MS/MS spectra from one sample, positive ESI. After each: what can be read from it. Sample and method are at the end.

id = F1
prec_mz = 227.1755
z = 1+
* 55.0549 (I=7) C4H7+
* 83.0861 (I=6) C6H11+
* 100.1125 (I=100) C6H14N+
* 209.1648 (I=17) C12H21N2O+ (loss of H2O)
* 227.1756 (I=23) precursor
Interpretation: The ion is C12H23N2O2+. Estimated probability 1.00. Retention 2.2 min.

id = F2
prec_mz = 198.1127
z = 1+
* 69.0343 (I=4)
* 69.0705 (I=6) C5H9+
* 70.0658 (I=13) C4H8N+
* 81.0704 (I=4) C6H9+
* 84.0812 (I=10) C5H10N+
* 87.0266 (I=4)
* 87.0444 (I=4) C4H7O2+
* 94.0657 (I=13) C6H8N+
* 95.0494 (I=4)
* 96.0811 (I=7) C6H10N+
* 98.0605 (I=5) C5H8NO+
* 107.0857 (I=8) C8H11+ (loss of C2H5NO3)
* 110.0604 (I=6) C6H8NO+ (loss of C4H8O2)
* 111.0446 (I=4)
* 111.0804 (I=4) C7H11O+ (loss of C3H5NO2)
* 112.0760 (I=100) C6H10NO+ (loss of C4H6O2)
* 124.0759 (I=40) C7H10NO+ (loss of C3H6O2)
* 124.1119 (I=6) C8H14N+ (loss of C2H2O3)
* 125.0599 (I=5) C7H9O2+ (loss of C3H7NO)
* 128.0704 (I=4)
* 138.0549 (I=12) C7H8NO2+ (loss of C3H8O)
* 138.0910 (I=13) C8H12NO+ (loss of C2H4O2)
* 138.1276 (I=7)
* 139.0754 (I=8) C8H11O2+ (loss of C2H5NO)
* 142.1589 (I=6)
* 156.0656 (I=7) C7H10NO3+ (loss of C3H6)
* 156.1020 (I=72) C8H14NO2+ (loss of C2H2O)
* 157.0854 (I=5) C8H13O3+ (loss of C2H3N)
* 166.0494 (I=6)
* 166.0860 (I=6) C9H12NO2+ (loss of CH4O)
* 166.1223 (I=8)
* 170.0529 (I=9)
* 174.9863 (I=8)
* 180.0113 (I=6)
* 180.1011 (I=4)
* 198.1123 (I=25) precursor
Interpretation: C10H16NO3+; most likely C10H15NO3 as [M+H]+. No structure assigned. Estimated probability 0.83. Retention 2.0 min.

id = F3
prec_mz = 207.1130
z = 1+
* 69.0337 (I=1) C4H5O+
* 79.0546 (I=2) C6H7+
* 91.0547 (I=2) C7H7+
* 91.8752 (I=1)
* 95.0857 (I=1) C7H11+
* 105.0703 (I=4) C8H9+
* 107.0501 (I=1) C7H7O+
* 109.0651 (I=1) C7H9O+ (loss of C4H6N2O)
* 119.0858 (I=3) C9H11+ (loss of C2H4N2O2)
* 123.0809 (I=2) C8H11O+ (loss of C3H4N2O)
* 133.0646 (I=3) C9H9O+ (loss of C2H6N2O)
* 133.1013 (I=2) C10H13+ (loss of CH2N2O2)
* 135.0805 (I=2) C9H11O+ (loss of C2H4N2O)
* 137.0600 (I=2) C8H9O2+ (loss of C3H6N2)
* 141.1748 (I=1)
* 146.0963 (I=2) C10H12N+ (loss of CH3NO2)
* 147.0444 (I=2) C9H7O2+ (loss of C2H8N2)
* 147.0806 (I=4) C10H11O+ (loss of CH4N2O)
* 147.1164 (I=2)
* 148.0753 (I=2) C9H10NO+ (loss of C2H5NO)
* 161.0598 (I=3) C10H9O2+ (loss of CH6N2)
* 161.0959 (I=3)
* 162.0917 (I=3) C10H12NO+ (loss of CH3NO)
* 165.0541 (I=2)
* 165.0899 (I=2)
* 175.0870 (I=2) C10H11N2O+ (loss of CH4O)
* 179.0690 (I=2)
* 183.9711 (I=1)
* 189.0722 (I=1)
* 189.1027 (I=23) C11H13N2O+ (loss of H2O)
* 189.1371 (I=1)
* 190.0868 (I=2) C11H12NO2+ (loss of NH3)
* 207.1131 (I=100) precursor
Interpretation: The ion is C11H15N2O2+. Estimated probability 0.98. Retention 1.9 min.

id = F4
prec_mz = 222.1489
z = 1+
* 68.0502 (I=7) C4H6N+
* 70.0657 (I=3) C4H8N+
* 79.0546 (I=3) C6H7+
* 80.0498 (I=3) C5H6N+
* 82.0654 (I=3) C5H8N+
* 94.0655 (I=4) C6H8N+
* 97.0281 (I=3) C5H5O2+
* 99.0445 (I=9) C5H7O2+
* 105.0700 (I=5) C8H9+
* 106.0652 (I=6) C7H8N+
* 108.0812 (I=13) C7H10N+
* 109.1009 (I=3) C8H13+
* 122.0965 (I=8) C8H12N+
* 123.0805 (I=2) C8H11O+ (loss of C5H9NO)
* 134.0959 (I=3) C9H12N+ (loss of C4H8O2)
* 148.0746 (I=4)
* 148.1118 (I=6) C10H14N+ (loss of C3H6O2)
* 150.0914 (I=23) C9H12NO+ (loss of C4H8O)
* 162.0544 (I=4)
* 162.0908 (I=10) C10H12NO+ (loss of C3H8O)
* 162.1275 (I=5) C11H16N+ (loss of C2H4O2)
* 163.0748 (I=3) C10H11O2+ (loss of C3H9N)
* 176.0708 (I=6)
* 176.1064 (I=5) C11H14NO+ (loss of C2H6O)
* 176.1425 (I=3)
* 179.1061 (I=6) C11H15O2+ (loss of C2H5N)
* 180.1011 (I=4)
* 190.0862 (I=14)
* 190.1230 (I=9) C12H16NO+ (loss of CH4O)
* 194.1188 (I=3) C11H16NO2+ (loss of C2H4)
* 194.1534 (I=5) C12H20NO+ (loss of CO)
* 204.0656 (I=3)
* 204.1023 (I=14)
* 204.1374 (I=7)
* 205.1208 (I=3)
* 222.1485 (I=100) precursor
Interpretation: The ion is C13H20NO2+. Estimated probability 0.99. Retention 2.2 min.

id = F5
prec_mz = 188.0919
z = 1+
* 68.0501 (I=4) C4H6N+
* 82.0293 (I=6) C4H4NO+
* 84.0450 (I=7) C4H6NO+
* 86.0606 (I=30) C4H8NO+
* 96.0448 (I=23) C5H6NO+ (loss of C3H8O3)
* 98.0604 (I=3)
* 111.0444 (I=4) C6H7O2+ (loss of C2H7NO2)
* 114.0552 (I=43) C5H8NO2+ (loss of C3H6O2)
* 128.0708 (I=100) C6H10NO2+ (loss of C2H4O2)
* 129.0549 (I=5) C6H9O3+ (loss of C2H5NO)
* 146.0813 (I=71) C6H12NO3+ (loss of C2H2O)
* 149.0447 (I=4)
* 156.0654 (I=27) C7H10NO3+ (loss of CH4O)
* 167.0553 (I=9)
* 170.0813 (I=3)
* 188.0925 (I=19) precursor
Interpretation: The ion is C8H14NO4+. Estimated probability 1.00. Retention 2.1 min.

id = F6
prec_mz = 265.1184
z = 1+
* 93.0700 (I=2) C7H9+
* 103.0545 (I=2) C8H7+
* 105.0704 (I=2) C8H9+
* 117.0699 (I=2) C9H9+
* 119.0861 (I=2) C9H11+
* 120.0803 (I=2) C8H10N+
* 121.0648 (I=3) C8H9O+
* 131.0856 (I=3) C10H11+
* 134.0970 (I=2) C9H12N+
* 135.0805 (I=2) C9H11O+
* 137.0597 (I=2) C8H9O2+
* 146.0601 (I=4) C9H8NO+
* 159.0806 (I=3) C11H11O+
* 176.1069 (I=2) C11H14NO+ (loss of C2H3NO3)
* 177.0898 (I=3)
* 188.0701 (I=2) C11H10NO2+ (loss of C2H7NO2)
* 188.1073 (I=2) C12H14NO+ (loss of CH3NO3)
* 191.1201 (I=2)
* 204.1014 (I=8) C12H14NO2+ (loss of CH3NO2)
* 205.1003 (I=9)
* 205.1201 (I=2)
* 215.0819 (I=3) C12H11N2O2+ (loss of CH6O2)
* 215.1184 (I=6)
* 218.1332 (I=4)
* 219.1150 (I=2)
* 220.0963 (I=3) C12H14NO3+ (loss of CH3NO)
* 221.1288 (I=3) C12H17N2O2+ (loss of CO2)
* 230.1161 (I=2)
* 233.0933 (I=7) C12H13N2O3+ (loss of CH4O)
* 233.1301 (I=7)
* 237.1255 (I=3)
* 247.1075 (I=33) C13H15N2O3+ (loss of H2O)
* 247.1436 (I=9)
* 248.0917 (I=3) C13H14NO4+ (loss of NH3)
* 248.1275 (I=3)
* 265.1180 (I=100) precursor
Interpretation: The ion is C13H17N2O4+. Estimated probability 0.98. Retention 2.3 min.

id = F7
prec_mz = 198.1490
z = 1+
* 82.0657 (I=3)
* 86.0354 (I=3)
* 107.0858 (I=4)
* 114.0665 (I=4)
* 124.1123 (I=100) C8H14N+ (loss of C3H6O2)
* 138.0915 (I=4)
* 156.0882 (I=18)
* 166.0864 (I=11)
* 198.1498 (I=22) precursor
Interpretation: The ion is C11H20NO2+. Estimated probability 0.95. Retention 2.2 min.

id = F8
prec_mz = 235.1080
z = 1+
* 57.0707 (I=5) C4H9+
* 84.0813 (I=5) C5H10N+
* 105.0703 (I=3)
* 119.0861 (I=4) C9H11+
* 130.0652 (I=23) C9H8N+
* 132.0447 (I=15) C8H6NO+
* 143.1178 (I=9)
* 157.0757 (I=12) C10H9N2+ (loss of C2H6O3)
* 158.0602 (I=53) C10H8NO+ (loss of C2H7NO2)
* 161.0720 (I=3)
* 161.0963 (I=4)
* 175.0869 (I=100) C10H11N2O+ (loss of C2H4O2)
* 175.1117 (I=4)
* 179.1065 (I=5) C11H15O2+ (loss of CN2O)
* 186.0558 (I=4)
* 199.1809 (I=6)
* 217.0992 (I=14)
* 217.1349 (I=6)
* 218.0813 (I=7) C12H12NO3+ (loss of NH3)
* 219.2361 (I=7)
* 235.1082 (I=35) precursor
Interpretation: The ion is C12H15N2O3+. Estimated probability 1.00. Retention 1.8 min.

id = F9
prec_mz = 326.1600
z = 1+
* 70.0658 (I=7) C4H8N+
* 74.0970 (I=77) C4H12N+
* 80.0501 (I=10) C5H6N+
* 84.0812 (I=8) C5H10N+
* 85.0654 (I=21) C5H9O+
* 88.0398 (I=73) C3H6NO2+
* 98.0605 (I=6) C5H8NO+
* 110.0604 (I=6) C6H8NO+
* 119.0857 (I=7) C9H11+
* 127.0762 (I=7) C7H11O2+
* 140.0706 (I=9) C7H10NO2+
* 147.0807 (I=10) C10H11O+
* 165.0909 (I=9) C10H13O2+
* 174.0903 (I=17)
* 175.0758 (I=19) C11H11O2+
* 177.0910 (I=8) C11H13O2+
* 178.0867 (I=6) C10H12NO2+
* 192.1018 (I=9) C11H14NO2+
* 202.0865 (I=13)
* 206.1175 (I=21) C12H16NO2+
* 207.1016 (I=15) C12H15O3+
* 217.0868 (I=6) C13H13O3+
* 220.0956 (I=18)
* 233.0383 (I=7)
* 234.1127 (I=13) C13H16NO3+ (loss of C3H8O3)
* 248.0917 (I=8) C13H14NO4+ (loss of C3H10O2)
* 252.1237 (I=14) C13H18NO4+ (loss of C3H6O2)
* 252.1600 (I=10) C14H22NO3+ (loss of C2H2O3)
* 266.1061 (I=7)
* 266.1390 (I=33) C14H20NO4+ (loss of C2H4O2)
* 290.1402 (I=8)
* 308.0282 (I=8)
* 308.1140 (I=11)
* 308.1515 (I=6)
* 308.1871 (I=6)
* 326.1609 (I=100) precursor
Interpretation: C16H24NO6+; most likely C16H23NO6 as [M+H]+. No structure assigned. Estimated probability 0.85. Retention 2.2 min.

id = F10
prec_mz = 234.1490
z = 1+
* 60.0450 (I=1) C2H6NO+
* 71.0499 (I=1) C4H7O+
* 72.0448 (I=1) C3H6NO+
* 73.0291 (I=1) C3H5O2+
* 74.0604 (I=1) C3H8NO+
* 84.0443 (I=1) C4H6NO+
* 85.0289 (I=1) C4H5O2+
* 86.0607 (I=2) C4H8NO+
* 95.0495 (I=1) C6H7O+
* 95.0847 (I=1) C7H11+
* 96.0449 (I=1) C5H6NO+
* 110.0604 (I=4) C6H8NO+
* 111.0443 (I=1) C6H7O2+
* 114.0546 (I=2) C5H8NO2+
* 115.0506 (I=1)
* 116.0707 (I=2) C5H10NO2+
* 128.0706 (I=3) C6H10NO2+
* 140.8679 (I=1)
* 146.0602 (I=1) C9H8NO+ (loss of C5H12O)
* 146.0957 (I=1) C10H12N+ (loss of C4H8O2)
* 147.1036 (I=3) C10H13N+•
* 152.0702 (I=2) C8H10NO2+ (loss of C6H10)
* 160.0101 (I=1)
* 160.0745 (I=2)
* 162.0916 (I=1) C10H12NO+ (loss of C4H8O)
* 170.0816 (I=1)
* 174.0910 (I=2) C11H12NO+ (loss of C3H8O)
* 174.1274 (I=3) C12H16N+ (loss of C2H4O2)
* 188.1064 (I=2) C12H14NO+ (loss of C2H6O)
* 202.0862 (I=2)
* 202.1059 (I=1)
* 216.0307 (I=1)
* 216.1019 (I=2)
* 216.1744 (I=1)
* 217.9552 (I=3)
* 234.1485 (I=100) precursor
Interpretation: The ion is C14H20NO2+. Estimated probability 1.00. Retention 2.0 min.

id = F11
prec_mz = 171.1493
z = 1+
* 55.0185 (I=4)
* 55.0549 (I=12) C4H7+
* 67.0549 (I=4)
* 69.0338 (I=4)
* 71.0497 (I=5) C4H7O+
* 72.0450 (I=86) C3H6NO+ (loss of C6H13N)
* 72.0814 (I=3)
* 79.0549 (I=4) C6H7+ (loss of C3H12N2O)
* 83.0132 (I=3)
* 83.0497 (I=20) C5H7O+ (loss of C4H12N2)
* 83.0860 (I=27) C6H11+ (loss of C3H8N2O)
* 85.0287 (I=4)
* 85.0651 (I=3)
* 89.0715 (I=100) C3H9N2O+ (loss of C6H10)
* 89.9404 (I=7)
* 93.0338 (I=3)
* 93.0705 (I=3)
* 97.0290 (I=15)
* 97.0649 (I=4) C6H9O+ (loss of C3H10N2)
* 100.1121 (I=3)
* 101.0604 (I=7)
* 107.0858 (I=3)
* 107.9507 (I=6)
* 111.0444 (I=57)
* 111.0807 (I=3)
* 125.0600 (I=8)
* 129.0547 (I=6)
* 130.9664 (I=5)
* 139.0383 (I=11)
* 143.0340 (I=5)
* 143.0857 (I=5)
* 148.9771 (I=17)
* 153.0547 (I=7)
* 156.0931 (I=5)
* 157.0130 (I=7)
* 171.1492 (I=89) precursor
Interpretation: C9H19N2O+; most likely C9H18N2O as [M+H]+. No structure assigned. Estimated probability 0.98. Retention 2.0 min.
Structure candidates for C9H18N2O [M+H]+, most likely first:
3-Cyclohexyl-1,1-dimethylurea, CN(C)C(=O)NC1CCCCC1 (10%)
not listed (90%)

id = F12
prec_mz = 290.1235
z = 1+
* 84.0450 (I=13) C4H6NO+
* 86.0968 (I=3)
* 96.0448 (I=7) C5H6NO+
* 97.0286 (I=3)
* 98.0604 (I=9) C5H8NO+
* 99.0443 (I=4) C5H7O2+
* 109.0285 (I=3)
* 126.0552 (I=28) C6H8NO2+
* 138.0550 (I=100) C7H8NO2+
* 144.0657 (I=26) C6H10NO3+
* 168.0655 (I=10) C8H10NO3+
* 186.0755 (I=4) C8H12NO4+
* 203.0814 (I=16)
* 258.1324 (I=13)
* 272.1635 (I=3)
Interpretation: The ion is C12H20NO7+. Estimated probability 1.00. Retention 2.3 min.
Structure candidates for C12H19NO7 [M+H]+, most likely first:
C=C(C)C(=O)OC1OC(CO)C(O)C(O)C1NC(C)=O (13%)
CC(=O)N(C(=O)C1CC1)C1C(O)OC(CO)C(O)C1O (in silico) (4%)
C=C(C)C(=O)OCC1OC(O)C(NC(C)=O)C(O)C1O (3%)
not listed (80%)

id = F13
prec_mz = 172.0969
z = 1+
* 55.0549 (I=5) C4H7+
* 57.0342 (I=6) C3H5O+
* 60.0451 (I=5) C2H6NO+
* 67.0549 (I=4) C5H7+
* 69.0342 (I=16) C4H5O+
* 71.0499 (I=4)
* 83.0496 (I=5) C5H7O+ (loss of C3H7NO2)
* 84.0450 (I=4)
* 85.0654 (I=20) C5H9O+ (loss of C3H5NO2)
* 89.9405 (I=5)
* 95.0497 (I=8) C6H7O+ (loss of C2H7NO2)
* 96.0449 (I=100) C5H6NO+ (loss of C3H8O2)
* 98.0604 (I=11) C5H8NO+ (loss of C3H6O2)
* 101.0423 (I=5)
* 107.9509 (I=4)
* 110.0604 (I=11) C6H8NO+ (loss of C2H6O2)
* 112.0760 (I=15) C6H10NO+ (loss of C2H4O2)
* 113.0600 (I=71) C6H9O2+ (loss of C2H5NO)
* 125.9611 (I=4)
* 130.0866 (I=5) C6H12NO2+ (loss of C2H2O)
* 130.9667 (I=8)
* 131.0703 (I=4)
* 148.9770 (I=17)
* 154.0863 (I=26) C8H12NO2+ (loss of H2O)
* 172.0970 (I=79) precursor
Interpretation: The ion is C8H14NO3+. Estimated probability 0.99. Retention 1.6 min.

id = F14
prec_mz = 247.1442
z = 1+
* 74.0605 (I=5) C3H8NO+
* 86.0969 (I=5) C5H12N+
* 131.0856 (I=3)
* 139.0392 (I=7)
* 146.1179 (I=6)
* 159.0803 (I=6) C11H11O+ (loss of C3H8N2O)
* 159.1168 (I=4) C12H15+ (loss of C2H4N2O2)
* 173.0963 (I=4) C12H13O+ (loss of C2H6N2O)
* 186.1157 (I=5)
* 201.0922 (I=3)
* 201.1391 (I=39) C13H17N2+ (loss of CH2O2)
* 203.1546 (I=3)
* 229.1337 (I=94) C14H17N2O+ (loss of H2O)
* 230.1177 (I=3)
* 247.1448 (I=100) precursor
Interpretation: The ion is C14H19N2O2+. Estimated probability 1.00. Retention 2.4 min.

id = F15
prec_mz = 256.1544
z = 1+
* 55.9403 (I=4)
* 60.9840 (I=5)
* 67.0549 (I=7) C5H7+
* 69.0705 (I=6) C5H9+
* 70.0661 (I=7) C4H8N+
* 81.0709 (I=5) C6H9+
* 98.0597 (I=5) C5H8NO+
* 108.0813 (I=5) C7H10N+
* 122.0961 (I=10) C8H12N+
* 124.0760 (I=10) C7H10NO+
* 128.0708 (I=6) C6H10NO2+
* 136.0756 (I=6) C8H10NO+
* 138.0546 (I=12) C7H8NO2+
* 144.9182 (I=4)
* 150.0915 (I=67) C9H12NO+
* 156.1021 (I=8) C8H14NO2+
* 164.1074 (I=34) C10H14NO+ (loss of C3H8O3)
* 166.1208 (I=5)
* 168.1017 (I=6) C9H14NO2+ (loss of C4H8O2)
* 182.0802 (I=6)
* 182.1181 (I=33) C10H16NO2+ (loss of C3H6O2)
* 182.1546 (I=10) C11H20NO+ (loss of C2H2O3)
* 192.1015 (I=14) C11H14NO2+ (loss of C2H8O2)
* 196.0415 (I=6)
* 196.0962 (I=6) C10H14NO3+ (loss of C3H8O)
* 196.1324 (I=34)
* 196.1709 (I=5)
* 207.8954 (I=5)
* 210.1484 (I=10) C12H20NO2+ (loss of CH2O2)
* 224.0903 (I=5)
* 224.1278 (I=39) C12H18NO3+ (loss of CH4O)
* 224.1660 (I=5)
* 238.1444 (I=8) C13H20NO3+ (loss of H2O)
* 238.1799 (I=19)
* 256.1554 (I=100) precursor
Interpretation: The ion is C13H22NO4+. Estimated probability 1.00. Retention 1.8 min.

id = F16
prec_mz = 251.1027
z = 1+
* 59.0497 (I=6) C3H7O+
* 86.0968 (I=4)
* 104.0707 (I=6) C4H10NO2+
* 105.0702 (I=5) C8H9+
* 107.0856 (I=7) C8H11+
* 120.0810 (I=100) C8H10N+
* 121.0653 (I=5) C8H9O+
* 121.0759 (I=7) C7H9N2+
* 121.1006 (I=4) C9H13+
* 135.0799 (I=7) C9H11O+
* 149.0599 (I=4) C9H9O2+
* 150.0915 (I=5) C9H12NO+
* 151.0758 (I=5) C9H11O2+
* 161.0595 (I=4) C10H9O2+ (loss of C2H6N2O2)
* 163.0748 (I=7) C10H11O2+ (loss of C2H4N2O2)
* 173.0961 (I=4)
* 177.0909 (I=10) C11H13O2+ (loss of CH2N2O2)
* 177.1050 (I=5)
* 190.1214 (I=4)
* 191.0840 (I=6)
* 191.1215 (I=17)
* 192.1013 (I=4) C11H14NO2+ (loss of CHNO2)
* 204.0527 (I=6)
* 205.0630 (I=5)
* 206.1171 (I=7)
* 215.0813 (I=22) C12H11N2O2+ (loss of 2 H2O)
* 218.8335 (I=10)
* 218.8553 (I=4)
* 219.0755 (I=8)
* 219.1139 (I=25)
* 223.1077 (I=4) C11H15N2O3+ (loss of CO)
* 233.0929 (I=48) C12H13N2O3+ (loss of H2O)
* 233.1279 (I=11)
* 234.1120 (I=5)
* 237.0521 (I=5)
* 251.1023 (I=49) precursor
Interpretation: Best ion formula, uncertain: C12H15N2O4+. Estimated probability 0.83. Retention 2.1 min.

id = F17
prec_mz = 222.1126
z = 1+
* 91.0544 (I=8) C7H7+
* 130.0860 (I=3)
* 144.0804 (I=3) C10H10N+ (loss of C2H6O3)
* 145.9174 (I=2)
* 147.0676 (I=9) C9H9NO+•
* 148.0758 (I=5) C9H10NO+ (loss of C3H6O2)
* 161.0833 (I=12) C10H11NO+•
* 162.0911 (I=8) C10H12NO+ (loss of C2H4O2)
* 163.0751 (I=6) C10H11O2+ (loss of C2H5NO)
* 164.1428 (I=3)
* 176.1069 (I=53) C11H14NO+ (loss of CH2O2)
* 178.0489 (I=2)
* 189.0792 (I=5)
* 190.0862 (I=11) C11H12NO2+ (loss of CH4O)
* 194.1177 (I=5) C11H16NO2+ (loss of CO)
* 199.0559 (I=2)
* 204.0657 (I=4)
* 204.1029 (I=70) C12H14NO2+ (loss of H2O)
* 204.1361 (I=3)
* 222.1124 (I=100) precursor
Interpretation: C12H16NO3+; most likely C12H15NO3 as [M+H]+. No structure assigned. Estimated probability 0.90. Retention 1.7 min.

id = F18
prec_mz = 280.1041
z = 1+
* 113.0236 (I=13) C5H5O3+
* 136.0619 (I=32) C5H6N5+
* 160.0623 (I=3)
* 188.0567 (I=100) C8H6N5O+ (loss of C3H8O3)
* 206.0672 (I=16) C8H8N5O2+ (loss of C3H6O2)
* 220.0825 (I=34) C9H10N5O2+ (loss of C2H4O2)
* 248.0760 (I=9)
* 280.1046 (I=41) precursor
Interpretation: C11H14N5O4+; most likely C11H13N5O4 as [M+H]+. No structure assigned. Estimated probability 0.97. Retention 2.3 min.
Structure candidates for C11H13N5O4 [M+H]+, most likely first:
COC(=O)CC(Nc1ncnc2nc[nH]c12)C(=O)OC (in silico) (17%)
not listed (83%)

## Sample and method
Source given for the study: environmental samples
Acquired on: Q Exactive HF
Preparation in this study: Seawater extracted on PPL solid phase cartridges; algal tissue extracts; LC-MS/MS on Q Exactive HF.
Water position: Mid_water
Material: seawater dissolved organic matter
Extract: PPL solid phase extraction
Setting: kelp forest site 1
Study: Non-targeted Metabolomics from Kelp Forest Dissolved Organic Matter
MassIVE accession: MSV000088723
